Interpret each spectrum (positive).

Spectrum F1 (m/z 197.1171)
197.1168	999	precursor
179.1064	983	C11H15O2+ (H2O lost)
135.1166	509	C10H15+ (CH2O3 lost)
133.1010	335
107.0854	330	C8H11+ (C3H6O3 lost)
161.0959	290	C11H13O+ (2 H2O lost)
93.0697	116	C7H9+
137.0958	82	C9H13O+ (C2H4O2 lost)
151.1115	81	C10H15O+ (CH2O2 lost)
109.1010	70	C8H13+ (C3H4O3 lost)
105.0697	66	C8H9+ (C3H8O3 lost)
119.0854	60	C9H11+ (C2H6O3 lost)
121.0646	54	C8H9O+ (C3H8O2 lost)
137.0595	52	C8H9O2+ (C3H8O lost)
109.0646	39	C7H9O+ (C4H8O2 lost)
95.0490	39	C6H7O+
91.0541	37	C7H7+
81.0699	26	C6H9+
95.0854	26	C7H11+
123.1166	23	C9H15+ (C2H2O3 lost)
135.0806	21	C9H11O+ (C2H6O2 lost)
113.0595	20	C6H9O2+ (C5H8O lost)
151.0753	20	C9H11O2+ (C2H6O lost)
Call: Neutral formula C11H16O3 ([M+H]+); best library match Loliolide, SMILES CC1(C)CC(O)CC2(C)OC(=O)C=C12. Belongs to Benzofurans. Observed at 291 s.

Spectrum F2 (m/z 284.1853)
209.1170	999	C12H17O3+ (C3H9NO lost)
267.1585	725	C15H23O4+ (NH3 lost)
111.0439	466
249.1481	449	C15H21O3+ (H2O + NH3 lost)
191.1064	285	C12H15O2+ (C3H11NO2 lost)
173.0959	270	C12H13O+
207.1378	257
109.1011	247
231.1379	232	C15H19O2+ (2 H2O + NH3 lost)
181.1221	159
189.1271	158	C13H17O+ (C2H9NO3 lost)
93.0698	145	C7H9+
121.1010	145
145.1010	143
213.1272	137	C15H17O+ (H9NO3 lost)
185.1323	128	C14H17+ (CH9NO4 lost)
161.1324	107
99.0803	106
135.1167	102
163.1115	96
203.1429	91	C14H19O+ (CH7NO3 lost)
155.1064	85
109.0647	84
95.0853	78	C7H11+
119.0854	73	C9H11+
133.1010	72
147.1167	67	C11H15+
107.0854	65	C8H11+
195.1166	59
105.0697	48	C8H9+
81.0699	43	C6H9+
111.0802	41
221.1534	37
143.0853	34	C11H11+
147.0800	32	C10H11O+
97.1010	32
Call: [M+NH4]+ of C15H22O4. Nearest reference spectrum Cyperanic acid, C=C(C(=O)O)C1CCC2(C)CCC(O)C2(C(C)=O)C1; the fit is partial, so an isomer is as likely. Belongs to Organic oxygen compounds / Organooxygen compounds. Observed at 396 s.

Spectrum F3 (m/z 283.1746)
89.0596	999	C4H9O2+ from *CCOCCO
133.0857	468
177.1121	93	C8H17O4+ from *CCOCCOCCOCCO
265.1175	47
265.1544	29
266.1007	27
87.0441	26	C4H7O2+
195.1239	24
239.1496	23
107.0702	23
Call: Neutral formula C12H26O7 ([M+H]+); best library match Hexaethylene glycol, SMILES OCCOCCOCCOCCOCCOCCO. Belongs to Organic oxygen compounds / Organooxygen compounds. Observed at 171 s.
